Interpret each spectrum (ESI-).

{"spectrum": 1, "z": "1-", "selectedIonMz": 398.0732, "ce": 27.5, "moz": [59.014,61.988,71.014,85.029,87.028,111.009,119.050,137.025,161.044,163.040,191.020,193.051,237.113,243.030,247.060,303.049,335.079], "y": [2,100,1,4,1,1,2,1,1,1,2,1,2,4,1,1,6], "annotation": ["","","","","","","","","","","","","","C13H7O5-","","",""]}
Precursor ion composition C16H16NO11-; no structure assigned.

{"spectrum": 2, "z": "1-", "selectedIonMz": 398.1093, "ce": 27.5, "moz": [57.035,59.014,71.014,73.030,78.959,83.014,85.030,89.024,96.970,101.025,111.009,113.025,116.064,119.053,129.020,130.067,134.037,135.045,149.025,149.061,161.046,163.040,173.046,178.028,178.064,191.057,193.051,193.087,194.054,205.035,222.054,223.046,236.123,237.077,257.802,357.091], "y": [3,13,16,5,21,3,35,3,4,9,8,3,3,3,10,9,63,11,4,23,4,51,4,13,50,3,100,19,6,7,14,9,4,79,4,4], "annotation": ["","C2H3O2-","C3H3O2-","C3H5O2-","","","C4H5O2-","","","C4H5O3-","C5H3O3-","","","","C5H5O4-","C9H8N-","C8H6O2-•","C8H7O2-","C8H5O3-","C9H9O2-","","C9H7O3-","","C9H6O4-•","C10H10O3-•","","C10H9O4-","C11H13O3-","","C7H9O7-","C11H10O5-•","C7H11O8-","","C12H13O5-","",""]}
Tentative composition C17H20NO10-.

{"spectrum": 3, "z": "1-", "selectedIonMz": 399.0723, "ce": 27.5, "moz": [121.030,125.025,131.051,133.066,137.025,149.061,159.045,161.061,165.019,175.040,187.040,188.046,189.056,203.035,204.043,205.051,207.030,215.035,219.030,227.035,231.030,232.037,233.046,234.049,237.113,245.045,255.030,259.024,260.033,261.040,273.040,295.062,313.072,355.081,381.062,399.072], "y": [2,6,3,2,6,2,11,3,11,3,44,4,3,7,4,21,5,14,2,3,5,2,100,7,6,3,3,2,2,19,6,2,3,3,3,23], "annotation": ["","C6H5O3-","","","C7H5O3-","","C10H7O2-","","C8H5O4-","","C11H7O3-","","","C11H7O4-","","C11H9O4-","C10H7O5-","C12H7O4-","","","C12H7O5-","","C12H9O5-","","","","","","","C13H9O6-","C14H9O6-","","","","","precursor"]}
Likely formula C20H16O9 ([M-H]-, ion C20H15O9-).
Possible structures for C20H16O9 [M-H]- (probability): Theaflagallin, O=c1cc(C2Oc3cc(O)cc(O)c3CC2O)cc2cc(O)c(O)c(O)c2c1O: 0.35; O=c1ccc2c(C3Oc4cc(O)cc(O)c4CC3O)cc(O)c(O)c2c(O)c1O: 0.12; O=C(Cc1cc(O)c(O)c(O)c1)c1ccc(O)c(-c2cc(O)c(O)c(O)c2)c1O: 0.04; none of these: 0.49

{"spectrum": 4, "z": "1-", "selectedIonMz": 399.0934, "ce": 27.5, "moz": [55.019,57.035,59.014,71.014,72.993,83.014,85.030,89.025,99.009,101.024,111.009,113.025,115.004,117.035,125.025,129.020,133.015,134.037,137.025,143.035,147.030,149.061,154.999,161.025,161.046,173.009,175.040,178.027,191.020,193.051,223.047,237.078,251.114,261.077,279.088,309.098], "y": [11,15,29,58,14,47,100,10,10,20,27,10,9,7,12,47,6,94,6,21,8,12,7,12,12,36,20,7,26,84,20,6,31,14,14,8], "annotation": ["C3H3O-","C3H5O-","C2H3O2-","C3H3O2-","C2HO3-","C4H3O2-","C4H5O2-","C3H5O3-","C4H3O3-","C4H5O3-","C5H3O3-","C5H5O3-","C4H3O4-","C8H5O-","C6H5O3-","C5H5O4-","C4H5O5-","C8H6O2-•","C7H5O3-","C6H7O4-","C5H7O5-","C9H9O2-","","C9H5O3-","C6H9O5-","C6H5O6-","C10H7O3-","","C6H7O7-","C10H9O4-","C7H11O8-","C12H13O5-","","C14H13O5-","C14H15O6-","C15H17O7-"]}
Likely formula C17H20O11 ([M-H]-, ion C17H19O11-).
Possible structures for C17H20O11 [M-H]- (probability): COc1cc(C=CC(=O)OC(C(=O)O)C(O)C(OC)C(O)C(=O)O)ccc1O: 0.10; COC(=O)C(OC(=O)C=Cc1ccc(O)c(OC)c1)C(O)C(O)C(O)C(=O)O (in silico): 0.08; none of these: 0.82

{"spectrum": 5, "z": "1-", "selectedIonMz": 399.1562, "ce": 27.5, "moz": [59.014,69.008,71.014,71.050,73.029,74.025,85.030,95.050,96.045,98.061,101.025,110.061,116.051,123.045,125.097,130.066,131.038,132.046,138.056,142.066,152.072,157.077,159.093,182.119,203.083,208.099,219.078,226.108,237.104,281.130,311.176,325.119,337.156,355.167,356.170,399.156], "y": [11,19,12,39,6,51,9,14,19,7,7,8,71,10,8,11,8,8,72,16,9,38,10,13,71,8,8,43,10,17,19,32,6,100,11,44], "annotation": ["C2H3O2-","","C3H3O2-","C4H7O-","C3H5O2-","C2H4NO2-","C4H5O2-","C6H7O-","C5H6NO-","C5H8NO-","C4H5O3-","C6H8NO-","C8H6N-","C7H7O2-","C8H13O-","C9H8N-","","C8H6NO-","C7H8NO2-","C10H8N-","C8H10NO2-","C10H9N2-","C10H11N2-","C10H16NO2-","C11H11N2O2-","C11H14NO3-","C11H11N2O3-","C11H16NO4-","C15H13N2O-","C17H17N2O2-","C19H23N2O2-","C18H17N2O4-","C20H21N2O3-","C20H23N2O4-","","precursor"]}
Composition C21H23N2O6-; not identified further. Class: Carboxylic acids and derivatives.

{"spectrum": 6, "z": "1-", "selectedIonMz": 399.1565, "ce": 27.5, "moz": [59.014,71.014,71.050,72.009,74.025,85.030,95.051,96.046,97.066,110.061,116.051,123.045,125.097,130.066,131.038,132.046,138.056,142.066,144.045,152.072,157.077,159.093,182.119,203.083,208.098,219.077,226.109,237.104,281.130,311.177,325.120,337.157,355.166,356.168,381.144,399.156], "y": [7,11,36,7,51,6,12,15,8,9,64,11,7,15,9,8,78,17,6,6,36,11,14,69,5,7,40,10,15,21,36,8,100,14,8,44], "annotation": ["C2H3O2-","C3H3O2-","C4H7O-","C2H2NO2-","C2H4NO2-","C4H5O2-","C6H7O-","C5H6NO-","C6H9O-","C6H8NO-","C8H6N-","C7H7O2-","C8H13O-","C9H8N-","","C8H6NO-","C7H8NO2-","C10H8N-","C9H6NO-","C8H10NO2-","C10H9N2-","C10H11N2-","C10H16NO2-","C11H11N2O2-","C11H14NO3-","C11H11N2O3-","C11H16NO4-","C15H13N2O-","C17H17N2O2-","C19H23N2O2-","C18H17N2O4-","C20H21N2O3-","C20H23N2O4-","","","precursor"]}
Composition C21H23N2O6-; not identified further. Class: Carboxylic acids and derivatives.

{"spectrum": 7, "z": "1-", "selectedIonMz": 399.2025, "ce": 27.5, "moz": [55.019,57.035,58.006,59.014,69.034,71.014,72.017,72.993,73.030,83.014,85.030,86.001,87.009,89.024,95.014,97.029,99.009,101.024,102.028,111.009,113.025,114.028,119.035,123.046,125.024,129.020,143.035,148.053,159.030,161.046,162.049,191.057,237.150,355.213,356.216,399.201], "y": [9,7,2,53,1,100,2,4,39,18,51,2,6,12,8,2,16,85,2,2,47,2,4,1,5,1,5,1,10,55,2,6,4,23,4,35], "annotation": ["C3H3O-","C3H5O-","","C2H3O2-","","C3H3O2-","","","C3H5O2-","C4H3O2-","C4H5O2-","","C3H3O3-","C3H5O3-","C5H3O2-","","C4H3O3-","C4H5O3-","","","C5H5O3-","","C4H7O4-","","C6H5O3-","","C6H7O4-","","C6H7O5-","C6H9O5-","","C7H11O6-","C14H21O3-","C19H31O6-","","precursor"]}
Likely formula C20H32O8 ([M-H]-, ion C20H31O8-).

{"spectrum": 8, "z": "1-", "selectedIonMz": 399.2026, "ce": 27.5, "moz": [55.019,57.035,58.006,59.014,69.034,71.014,72.993,73.030,75.009,83.014,85.030,86.002,87.009,89.025,95.014,97.030,99.009,101.025,102.028,102.986,111.009,113.025,119.035,125.025,143.035,159.030,161.046,162.049,191.057,219.139,237.150,238.154,355.213,356.217,381.188,399.202], "y": [10,7,4,66,2,94,4,36,2,19,49,7,4,18,8,2,16,100,3,2,2,43,8,5,6,11,50,2,2,2,91,8,32,3,2,62], "annotation": ["C3H3O-","C3H5O-","","C2H3O2-","","C3H3O2-","","C3H5O2-","","C4H3O2-","C4H5O2-","","","C3H5O3-","C5H3O2-","","C4H3O3-","C4H5O3-","","","","C5H5O3-","C4H7O4-","C6H5O3-","C6H7O4-","C6H7O5-","C6H9O5-","","","","C14H21O3-","","C19H31O6-","","","precursor"]}
Composition C20H31O8-; not identified further.

{"spectrum": 9, "z": "1-", "selectedIonMz": 399.2392, "ce": 27.5, "moz": [55.019,57.035,58.006,59.014,60.017,69.035,71.014,72.017,72.993,73.030,75.009,81.035,83.014,85.030,87.009,89.025,95.014,97.030,99.009,101.025,102.028,113.025,119.035,125.025,129.020,131.035,143.035,159.030,161.046,162.049,178.999,179.056,205.036,237.187,399.239], "y": [6,5,3,69,1,1,100,2,4,27,1,1,12,43,5,41,7,2,10,80,1,42,17,2,1,1,6,8,51,2,1,4,1,2,32], "annotation": ["C3H3O-","C3H5O-","","C2H3O2-","","","C3H3O2-","","","C3H5O2-","","","C4H3O2-","C4H5O2-","C3H3O3-","C3H5O3-","C5H3O2-","","C4H3O3-","C4H5O3-","","C5H5O3-","C4H7O4-","","","","C6H7O4-","C6H7O5-","C6H9O5-","","","","","","precursor"]}
Likely formula C21H36O7 ([M-H]-, ion C21H35O7-). Class: Prenol lipids.

{"spectrum": 10, "z": "1-", "selectedIonMz": 400.1248, "ce": 27.5, "moz": [59.014,61.988,71.014,72.993,73.029,83.014,85.030,87.009,89.025,92.051,101.025,113.025,119.035,120.046,128.051,130.066,131.070,132.082,146.061,148.041,148.077,158.061,173.045,174.056,176.072,177.075,191.056,192.067,194.083,195.065,202.051,203.055,220.062,338.126,382.115,400.125], "y": [30,2,35,5,3,2,8,2,17,15,11,8,6,11,8,54,3,2,5,5,10,15,4,7,39,2,4,13,3,2,37,2,11,2,13,100], "annotation": ["C2H3O2-","","C3H3O2-","C2HO3-","C3H5O2-","C4H3O2-","C4H5O2-","C3H3O3-","C3H5O3-","C6H6N-","C4H5O3-","C5H5O3-","C4H7O4-","C7H6NO-","C9H6N-","C9H8N-","","","C9H8NO-","C8H6NO2-","C9H10NO-","C10H8NO-","C7H9O5-","C10H8NO2-","C10H10NO2-","","C7H11O6-","C10H10NO3-","C10H12NO3-","","C11H8NO3-","","C11H10NO4-","C16H20NO7-","C17H20NO9-","precursor"]}
Likely formula C17H23NO10 ([M-H]-, ion C17H22NO10-).

{"spectrum": 11, "z": "1-", "selectedIonMz": 400.1251, "ce": 27.5, "moz": [58.006,59.014,61.988,71.014,72.993,73.030,85.029,89.024,92.051,101.025,113.025,119.035,120.045,120.082,128.051,129.054,130.066,131.038,131.070,134.070,144.046,146.061,147.065,148.041,148.077,158.061,159.065,172.040,174.056,176.072,177.075,191.057,220.062,221.065,329.816,400.125], "y": [1,15,2,15,22,1,2,6,6,5,2,2,3,1,21,1,100,8,4,1,4,30,2,6,4,16,2,3,5,34,2,3,63,3,1,84], "annotation": ["","C2H3O2-","","C3H3O2-","C2HO3-","","","C3H5O3-","C6H6N-","C4H5O3-","","","","","C9H6N-","","C9H8N-","","","","","C9H8NO-","","C8H6NO2-","C9H10NO-","C10H8NO-","","","C10H8NO2-","C10H10NO2-","","","C11H10NO4-","","","precursor"]}
Likely formula C17H23NO10 ([M-H]-, ion C17H22NO10-).

{"spectrum": 12, "z": "1-", "selectedIonMz": 400.1614, "ce": 27.5, "moz": [53.944,55.019,57.035,58.006,59.014,71.014,73.030,83.014,85.030,87.009,89.025,95.014,99.009,101.024,113.025,125.024,129.019,143.035,159.030,161.046,179.071,203.205,213.903,227.068,269.103,273.723], "y": [5,8,5,4,65,99,33,15,42,8,17,8,20,73,36,9,5,5,11,56,26,4,4,4,100,4], "annotation": ["","C3H3O-","C3H5O-","","C2H3O2-","C3H3O2-","C3H5O2-","C4H3O2-","C4H5O2-","C3H3O3-","C3H5O3-","C5H3O2-","C4H3O3-","C4H5O3-","C5H5O3-","C6H5O3-","","C6H7O4-","C6H7O5-","C6H9O5-","C10H11O3-","","","","C13H17O6-",""]}
Composition C18H26NO9-; not identified further.

{"spectrum": 13, "z": "1-", "selectedIonMz": 400.1615, "ce": 27.5, "moz": [55.019,57.034,59.014,65.018,71.014,73.030,83.014,85.030,87.009,89.025,95.014,99.009,101.025,105.045,113.025,125.025,129.020,141.934,159.030,161.046,179.072,191.057,193.013,223.047,269.103,269.130,289.070,295.726,313.304], "y": [9,11,83,5,97,46,21,48,7,25,11,16,70,5,40,11,9,5,12,64,61,7,6,7,100,10,8,5,6], "annotation": ["C3H3O-","C3H5O-","C2H3O2-","","C3H3O2-","C3H5O2-","C4H3O2-","C4H5O2-","C3H3O3-","C3H5O3-","C5H3O2-","C4H3O3-","C4H5O3-","","C5H5O3-","C6H5O3-","C5H5O4-","","C6H7O5-","C6H9O5-","C10H11O3-","C7H11O6-","","C7H11O8-","C13H17O6-","","","",""]}
Composition C18H26NO9-; not identified further.

{"spectrum": 14, "z": "1-", "selectedIonMz": 401.1091, "ce": 27.5, "moz": [59.014,71.014,73.030,85.030,87.009,101.025,113.024,121.029,139.077,161.025,161.046,163.040,164.048,166.027,176.048,178.064,179.036,179.071,181.051,191.035,191.056,193.051,194.058,205.051,206.058,209.081,221.082,239.129,247.024,262.048,265.072,277.072,295.083,296.085,355.103,401.109], "y": [23,55,21,28,77,28,21,15,27,12,17,28,16,10,15,26,14,50,16,23,11,12,10,12,9,12,9,11,11,17,87,37,96,10,26,100], "annotation": ["C2H3O2-","C3H3O2-","C3H5O2-","C4H5O2-","C3H3O3-","C4H5O3-","C5H5O3-","C7H5O2-","C8H11O2-","C9H5O3-","C6H9O5-","C9H7O3-","C9H8O3-•","C8H6O4-•","C10H8O3-•","C10H10O3-•","C9H7O4-","C10H11O3-","C9H9O4-","C10H7O4-","C7H11O6-","C10H9O4-","C10H10O4-•","C11H9O4-","","","C12H13O4-","C13H19O4-","","","C13H13O6-","C14H13O6-","C14H15O7-","","C16H19O9-","precursor"]}
Composition C17H21O11-; not identified further.

{"spectrum": 15, "z": "1-", "selectedIonMz": 401.1722, "ce": 27.5, "moz": [59.014,71.014,72.045,73.029,74.025,85.030,86.061,98.061,116.051,122.062,123.082,124.077,130.066,135.082,140.108,142.066,159.093,166.124,180.103,192.102,198.114,203.083,210.114,224.093,242.103,254.104,272.115,283.182,295.181,327.173,339.171,340.174,371.161,383.161,384.166,401.172], "y": [4,3,4,1,40,2,8,1,16,2,4,1,1,1,2,5,2,2,3,2,3,15,13,2,5,1,2,3,2,1,17,1,13,16,2,100], "annotation": ["C2H3O2-","C3H3O2-","C3H6NO-","","C2H4NO2-","C4H5O2-","C4H8NO-","","C8H6N-","","C8H11O-","","","","C8H14NO-","C10H8N-","C10H11N2-","C10H16NO-","C10H14NO2-","","C10H16NO3-","C11H11N2O2-","C11H16NO3-","C11H14NO4-","C11H16NO5-","","C12H18NO6-","C18H23N2O-","","","C20H23N2O3-","","C20H23N2O5-","C21H23N2O5-","","precursor"]}
Likely formula C21H26N2O6 ([M-H]-, ion C21H25N2O6-). Class: Carboxylic acids and derivatives.

{"spectrum": 16, "z": "1-", "selectedIonMz": 401.1819, "ce": 27.5, "moz": [59.014,71.014,85.030,93.035,109.030,125.025,135.046,137.025,138.033,165.056,173.046,191.056,224.106,225.109,229.087,239.129,240.132,401.178], "y": [2,1,1,1,2,1,1,34,4,7,1,6,69,4,1,100,8,3], "annotation": ["","","","","","","","C7H5O3-","","C9H9O3-","","C7H11O6-","C12H16O4-•","","","C13H19O4-","",""]}
Composition C19H29O9-; not identified further.

{"spectrum": 17, "z": "1-", "selectedIonMz": 401.1819, "ce": 27.5, "moz": [59.014,71.014,85.030,93.035,109.030,125.025,135.046,137.025,138.033,165.056,173.046,191.056,224.106,225.109,229.087,239.129,240.132,401.178], "y": [2,1,1,1,2,1,1,34,4,7,1,6,69,4,1,100,8,3], "annotation": ["","","","","","","","C7H5O3-","","C9H9O3-","","C7H11O6-","C12H16O4-•","","","C13H19O4-","",""]}
Composition C19H29O9-; not identified further.

{"spectrum": 18, "z": "1-", "selectedIonMz": 401.2185, "ce": 27.5, "moz": [55.019,57.034,59.014,71.014,72.993,73.029,83.014,85.030,87.009,89.025,95.014,99.009,101.025,113.025,119.035,149.134,209.155,221.155,239.165,240.169,371.113,383.209,401.218], "y": [1,1,14,21,1,2,2,4,1,4,1,1,6,3,2,2,2,3,26,2,1,2,100], "annotation": ["C3H3O-","","C2H3O2-","C3H3O2-","","C3H5O2-","C4H3O2-","C4H5O2-","C3H3O3-","C3H5O3-","","","C4H5O3-","C5H5O3-","C4H7O4-","C11H17-","C13H21O2-","C14H21O2-","C14H23O3-","","","C20H31O7-","precursor"]}
Likely formula C20H34O8 ([M-H]-, ion C20H33O8-).

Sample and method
Organism listed for the study: Schisandra chinensis
Mass spectrometer: Q Exactive
Title: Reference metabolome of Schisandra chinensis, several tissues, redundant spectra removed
